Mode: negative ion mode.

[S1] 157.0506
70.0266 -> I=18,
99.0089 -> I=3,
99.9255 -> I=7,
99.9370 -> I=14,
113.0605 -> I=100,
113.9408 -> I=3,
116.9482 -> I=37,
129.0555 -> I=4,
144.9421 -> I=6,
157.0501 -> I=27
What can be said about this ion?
Ion C7H9O4-, likely [M-H]- of C7H10O4; structure open.
Ranked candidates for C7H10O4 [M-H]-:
11% 2-ethylpent-2-enedioic acid, CCC(=CCC(=O)O)C(=O)O
7% 3-methylhex-3-enedioic acid, CC(=CCC(=O)O)CC(=O)O
5% hept-2-enedioic acid, O=C(O)C=CCCCC(=O)O
4% 3-ethylidenepentanedioic acid, CC=C(CC(=O)O)CC(=O)O
73% something else
Fragment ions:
157.0501: precursor
113.0605: C6H9O2- (loss of CO2)

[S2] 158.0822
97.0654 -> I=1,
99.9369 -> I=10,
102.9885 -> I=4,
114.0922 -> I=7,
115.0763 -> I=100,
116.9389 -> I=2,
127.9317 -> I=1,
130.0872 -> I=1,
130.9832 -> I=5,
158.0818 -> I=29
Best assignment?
Ion C7H12NO3-, likely [M-H]- of C7H13NO3; structure open.
Fragment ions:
158.0818: precursor
115.0763: C6H11O2- (loss of HNCO)
114.0922: C6H12NO- (loss of CO2)

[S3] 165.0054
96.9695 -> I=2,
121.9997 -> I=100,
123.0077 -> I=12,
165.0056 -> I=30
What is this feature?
Ion C5HN4O3-, likely [M-H]- of C5H2N4O3; structure open.
Ranked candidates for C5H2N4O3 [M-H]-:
48% 2,6-dihydroxy-7,9-dihydro-8H-purin-8-one, O=C1N=c2nc(O)nc(O)c2=N1
3% 7aH-pyrazolo[4,3-d]pyrimidine-3,5,7-trione, O=C1N=C2C(=O)N=NC2C(=O)N1
49% something else
Fragment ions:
165.0056: precursor
123.0077: C4HN3O2-•
121.9997: C4N3O2- (loss of HNCO)

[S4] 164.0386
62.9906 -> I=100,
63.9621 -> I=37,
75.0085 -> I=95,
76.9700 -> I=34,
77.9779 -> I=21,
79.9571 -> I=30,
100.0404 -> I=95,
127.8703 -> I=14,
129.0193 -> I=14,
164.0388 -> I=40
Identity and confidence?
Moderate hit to Methionine sulfoxide, CS(=O)CCC(N)C(=O)O; C5H11NO3S as [M-H]-. The formula is firmer than the structure. Class: Carboxylic acids and derivatives. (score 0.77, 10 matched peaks).
Fragment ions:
164.0388: precursor
100.0404: C4H6NO2- (loss of CH4OS)
76.9700: CHO2S- (loss of C4H9NO)
62.9906: CH3OS- (loss of C4H7NO2)

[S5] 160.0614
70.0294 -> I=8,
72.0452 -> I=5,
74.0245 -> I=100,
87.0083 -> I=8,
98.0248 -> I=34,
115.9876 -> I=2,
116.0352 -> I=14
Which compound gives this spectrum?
[M-H]- of C6H11NO4; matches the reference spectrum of OC(=O)C(N=C(C)O)C(C)O. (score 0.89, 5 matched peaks).
Fragment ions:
116.0352: C4H6NO3- (loss of C2H4O)
98.0248: C4H4NO2- (loss of C2H6O2)
74.0245: C2H4NO2- glycinate
72.0452: C3H6NO- (loss of C3H4O3)
70.0294: C3H4NO- (loss of C3H6O3)

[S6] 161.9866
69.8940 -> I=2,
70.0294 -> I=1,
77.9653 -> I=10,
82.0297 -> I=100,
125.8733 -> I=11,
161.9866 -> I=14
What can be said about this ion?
Ion C4H4NO4S-, likely [M-H]- of C4H5NO4S; structure open.
Ranked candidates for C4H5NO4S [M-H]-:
22% Acesulfame, CC1=CC(=O)NS(=O)(=O)O1
78% something else
Fragment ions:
161.9866: precursor
82.0297: C4H4NO- (loss of SO3)

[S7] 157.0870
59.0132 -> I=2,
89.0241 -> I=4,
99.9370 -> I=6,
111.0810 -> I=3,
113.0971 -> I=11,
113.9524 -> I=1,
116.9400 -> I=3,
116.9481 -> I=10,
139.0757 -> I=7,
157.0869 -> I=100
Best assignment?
Composition C8H13O3-; not identified further.
Fragment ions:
157.0869: precursor
139.0757: C8H11O2- (loss of H2O)
113.0971: C7H13O- (loss of CO2)
111.0810: C7H11O- (loss of CH2O2)
89.0241: C3H5O3- (loss of C5H8)
59.0132: C2H3O2- (loss of C6H10O)

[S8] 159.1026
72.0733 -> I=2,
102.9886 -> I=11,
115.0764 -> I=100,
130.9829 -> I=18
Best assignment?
Composition C8H15O3-; not identified further.
Fragment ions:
115.0764: C6H11O2- (loss of C2H4O)

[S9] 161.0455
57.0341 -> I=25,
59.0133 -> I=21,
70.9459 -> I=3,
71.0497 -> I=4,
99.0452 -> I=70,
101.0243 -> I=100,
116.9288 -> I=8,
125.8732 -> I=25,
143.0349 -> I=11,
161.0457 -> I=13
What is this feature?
Composition C6H9O5-; not identified further. Likely class: Fatty Acyls.
Fragment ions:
161.0457: precursor
143.0349: C6H7O4- (loss of H2O)
101.0243: C4H5O3- (loss of C2H4O2)
99.0452: C5H7O2- (loss of CH2O3)
59.0133: C2H3O2- (loss of C4H6O3)
57.0341: C3H5O- (loss of C3H4O4)

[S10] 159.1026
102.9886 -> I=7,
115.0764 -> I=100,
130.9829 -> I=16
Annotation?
Composition C8H15O3-; not identified further.
Fragment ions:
115.0764: C6H11O2- (loss of C2H4O)

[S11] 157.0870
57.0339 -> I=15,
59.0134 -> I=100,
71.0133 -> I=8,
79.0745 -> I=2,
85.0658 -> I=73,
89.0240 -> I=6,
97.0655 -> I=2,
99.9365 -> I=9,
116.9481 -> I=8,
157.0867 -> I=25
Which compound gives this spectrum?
Composition C8H13O3-; not identified further.
Fragment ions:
157.0867: precursor
89.0240: C3H5O3- (loss of C5H8)
85.0658: C5H9O- (loss of C3H4O2)
71.0133: C3H3O2- (loss of C5H10O)
59.0134: C2H3O2- (loss of C6H10O)
57.0339: C3H5O- (loss of C5H8O2)

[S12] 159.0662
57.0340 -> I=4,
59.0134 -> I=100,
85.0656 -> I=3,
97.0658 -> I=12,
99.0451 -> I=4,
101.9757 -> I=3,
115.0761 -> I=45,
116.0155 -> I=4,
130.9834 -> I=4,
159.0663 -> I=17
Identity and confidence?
Ion C7H11O4-, likely [M-H]- of C7H12O4; structure open.
Fragment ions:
159.0663: precursor
115.0761: C6H11O2- (loss of CO2)
97.0658: C6H9O- (loss of CH2O3)
59.0134: C2H3O2- (loss of C5H8O2)
57.0340: C3H5O- (loss of C4H6O3)
